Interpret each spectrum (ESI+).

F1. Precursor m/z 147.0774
84.0454 999 C4H6NO+ loss of CH5NO2
130.0509 166 C5H8NO3+ loss of NH3
84.0812 107
102.0557 47 C4H8NO2+ loss of CH3NO
-> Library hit: Glutamine; C5H10N2O3; [M+H]+; N=C(O)CCC(N)C(=O)O. Belongs to Organic acids and derivatives / Carboxylic acids and derivatives. tR 0.4 min.

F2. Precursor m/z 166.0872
120.0825 999 C8H10N+ loss of CH2O2
103.0547 205 C8H7+ loss of CH5NO2
104.0606 153
84.9597 141
79.0538 95 C6H7+ loss of C3H5NO2
93.0706 91 C7H9+ loss of C2H3NO2
107.0503 83 C7H7O+ loss of C2H5NO
166.0872 73 precursor
121.0766 67
95.0489 64 C6H7O+ loss of C3H5NO
75.0238 60
102.9727 60
125.0209 56
96.0524 50
136.9563 44
91.0534 42
-> [M+H]+ of C9H11NO2. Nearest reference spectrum Phenylalanine, c1(CC(N)C(=O)O)ccccc1; the fit is partial, so an isomer is as likely. (Organic acids and derivatives > Carboxylic acids and derivatives). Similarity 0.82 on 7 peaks. tR 1.2 min.

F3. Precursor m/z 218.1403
85.0297 999 C4H5O2+ loss of C6H15NO2
137.0414 225
159.0663 157 C7H11O4+ loss of C3H9N
96.0447 142 C5H6NO+ loss of C5H14O3
170.9198 136
145.0233 116
202.1079 116 C9H16NO4+ loss of CH4
174.9695 113
196.0147 113
86.0339 110
129.0732 110
144.1077 110
156.9736 110
117.0636 86
105.9482 80
110.0578 80
182.0434 80
186.1183 74
218.1407 74 precursor
161.1168 65
178.9735 53
-> Composition C10H20NO4+; not identified further. (p = 0.93). tR 0.5 min.

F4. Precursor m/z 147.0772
84.0452 999 C4H6NO+ loss of CH5NO2
130.0519 336 C5H8NO3+ loss of NH3
100.1119 131
130.0861 131
86.0332 120
102.0573 120
102.9692 118
95.0159 101
124.0183 81
131.0527 70
136.9503 70
86.0482 64
121.0382 64
-> Ion C5H11N2O3+, likely [M+H]+ of C5H10N2O3; structure open. Likely class: Carboxylic acids and derivatives. (p = 0.94). tR 0.9 min.
Ranked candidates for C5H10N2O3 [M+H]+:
  Glutamine, NC(=O)CCC(N)C(=O)O (0.49)
  [(1R)-1,4-diamino-4-oxobutyl] formate, NC(=O)CCC(N)OC=O (0.04)
  Isoglutamine, NC(=O)C(N)CCC(=O)O (0.04)
  not listed (0.43)

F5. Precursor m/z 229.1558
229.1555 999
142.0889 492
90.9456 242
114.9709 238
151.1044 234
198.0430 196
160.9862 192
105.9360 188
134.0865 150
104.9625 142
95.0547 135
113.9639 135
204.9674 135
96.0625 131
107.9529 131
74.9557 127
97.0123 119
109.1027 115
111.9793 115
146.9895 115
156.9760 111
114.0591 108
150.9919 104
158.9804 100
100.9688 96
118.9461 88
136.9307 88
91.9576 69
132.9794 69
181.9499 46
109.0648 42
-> Unassigned. tR 1.3 min.

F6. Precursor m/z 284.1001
152.0578 999 C5H6N5O+ loss of C5H8O4
135.0314 339 C5H3N4O+ loss of C5H11NO4
153.0411 239 C5H5N4O2+ loss of C5H9NO3
137.0449 58 C4H9O5+ loss of C6H5N5
110.0375 56
109.0517 52
188.9263 50
-> Ion C10H14N5O5+, likely [M+H]+ of C10H13N5O5; structure open. Likely class: Purine nucleosides. (p = 0.96). tR 0.6 min.
Ranked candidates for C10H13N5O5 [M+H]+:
  Guanosine, Nc1nc2c(ncn2C2OC(CO)C(O)C2O)c(=O)[nH]1 (0.41)
  not listed (0.59)

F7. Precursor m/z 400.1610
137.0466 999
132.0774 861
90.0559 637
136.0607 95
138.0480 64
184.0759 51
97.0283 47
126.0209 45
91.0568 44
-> No annotation. tR 0.6 min.

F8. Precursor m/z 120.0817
120.0805 999 precursor
103.0545 710 C8H7+ loss of NH3
91.0545 540 C7H7+ loss of CH3N
105.0486 272
93.0690 248
85.0525 146
92.0515 126 C6H6N+ loss of C2H4
92.0234 119
84.0820 112
95.0490 112
104.0590 105
104.9354 51
-> Composition C8H10N+; not identified further. (p = 1.00). tR 0.6 min.

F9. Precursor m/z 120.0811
120.0820 999 precursor
103.0560 734 C8H7+ loss of NH3
91.0546 274 C7H7+ loss of CH3N
80.0507 201 C5H6N+ loss of C3H4
93.0710 70 C7H9+ loss of HCN
-> Composition C8H10N+; not identified further. (p = 1.00). tR 0.5 min.

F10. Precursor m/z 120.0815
103.0549 999 C8H7+ loss of NH3
120.0821 493 precursor
105.0449 284
91.0549 192 C7H7+ loss of CH3N
104.0596 134
93.0718 110 C7H9+ loss of HCN
92.0249 70
118.0655 54
77.0401 49 C6H5+ loss of C2H5N
-> Composition C8H10N+; not identified further. (p = 1.00). tR 0.8 min.

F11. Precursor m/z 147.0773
84.0453 999 C4H6NO+ loss of CH5NO2
130.0517 222 C5H8NO3+ loss of NH3
84.0805 138
-> Level 2: Glutamine | C5H10N2O3 | [M+H]+ | N=C(O)CCC(N)C(=O)O. Compound class: Carboxylic acids and derivatives. tR 0.4 min.

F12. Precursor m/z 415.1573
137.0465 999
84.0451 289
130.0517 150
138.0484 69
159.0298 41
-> Unknown. tR 0.5 min.

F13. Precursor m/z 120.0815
103.0556 999 C8H7+ loss of NH3
120.0820 710 precursor
93.0727 140
105.0478 124
92.0254 94
77.0386 65 C6H5+ loss of C2H5N
105.0725 50
94.0672 49 C6H8N+ loss of C2H2
92.9941 40
-> Composition C8H10N+; not identified further. (p = 1.00). tR 0.8 min.

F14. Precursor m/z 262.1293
85.0289 999 C4H5O2+ loss of C7H15NO4
132.0782 266
90.0568 242 C3H8NO2+ loss of C8H12O4
144.1037 160 C7H14NO2+ loss of C4H6O4
137.0498 144
101.0244 96 C4H5O3+ loss of C7H15NO3
136.9331 85
245.0575 80
128.0694 74
119.0366 70
107.0513 61 C7H7O+ loss of C4H13NO5
120.9755 61
199.9919 61
262.1295 61 precursor
104.0415 59
148.0106 59
87.0528 58
145.0467 58
198.2161 58
225.9565 56
93.0711 53 C7H9+ loss of C4H11NO6
96.0919 53
136.0663 53
197.9835 53
213.9424 53
165.9836 50
84.0798 48
200.0165 46
112.1122 45 C7H14N+ loss of C4H6O6
113.0018 45
148.0722 45
246.9696 45
130.0491 43
132.1031 43 C6H14NO2+ loss of C5H6O4
120.0830 42 C8H10N+ loss of C3H10O6
165.0653 42
-> acylcarnitine; CAR 4:1;O2; C11H19NO6; [M+H]+. tR 0.5 min.

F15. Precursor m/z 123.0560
123.0563 999 precursor
80.0499 599 C5H6N+ loss of HNCO
96.0449 207 C5H6NO+ loss of HCN
78.0340 110 C5H4N+ loss of CH3NO
106.0291 39 C6H4NO+ loss of NH3
-> Best structure, with high confidence: Nicotinamide, NC(=O)c1cccnc1 (C6H6N2O, [M+H]+). Likely class: Pyridines and derivatives. (p = 0.91). tR 0.9 min.
Ranked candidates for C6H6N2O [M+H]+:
  Nicotinamide, NC(=O)c1cccnc1 (0.91)
  not listed (0.09)

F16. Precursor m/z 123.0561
123.0562 999 precursor
80.0502 866 C5H6N+ loss of HNCO
96.0449 171 C5H6NO+ loss of HCN
78.0343 134 C5H4N+ loss of CH3NO
-> Composition C6H7N2O+; not identified further. Likely class: Pyridines and derivatives. (p = 1.00). tR 0.4 min.

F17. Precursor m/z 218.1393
85.0278 999 C4H5O2+ loss of C6H15NO2
137.0429 104
92.0509 102 C6H6N+ loss of C4H14O4
181.9782 95
174.0243 85
128.0764 83
86.9954 81
130.0630 78
174.9754 74
177.0496 72
177.0262 65
157.0360 62
125.0733 60
206.9437 60
115.0488 51
100.9882 48 C3HO4+ loss of C7H19N
-> Composition C10H20NO4+; not identified further. (p = 0.93). tR 0.5 min.

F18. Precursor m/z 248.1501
85.0296 999 C4H5O2+ loss of C7H17NO3
248.1495 561 precursor
123.0545 408
189.0815 191
86.9882 125
104.0249 114
86.0396 112
136.0629 109 C4H10NO4+ loss of C7H12O
130.9777 103
101.0012 98
126.0242 93
176.0421 90
184.0980 90 C9H14NO3+ loss of C2H8O2
121.0298 87 C7H5O2+ loss of C4H17NO3
102.9704 84
113.0714 84
131.0077 84
108.0106 82
80.0508 79 C5H6N+ loss of C6H16O5
96.0466 79 C5H6NO+ loss of C6H16O4
144.1032 76 C7H14NO2+ loss of C4H8O3
191.0298 76
114.0651 73
85.0875 71
124.0629 71
156.9762 71
201.1664 71
97.0207 65
112.1141 65 C7H14N+ loss of C4H8O5
155.0191 65
103.0424 52
215.9613 52
137.0412 49
174.9762 46
177.0634 46
-> CAR 4:0;O, C11H21NO5, [M+H]+; acylcarnitine by its class-specific fragments. tR 0.5 min.

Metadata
Source: Mus musculus
Instrument: maXis
Health: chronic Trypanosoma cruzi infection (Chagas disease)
Material: heart tissue
Dataset: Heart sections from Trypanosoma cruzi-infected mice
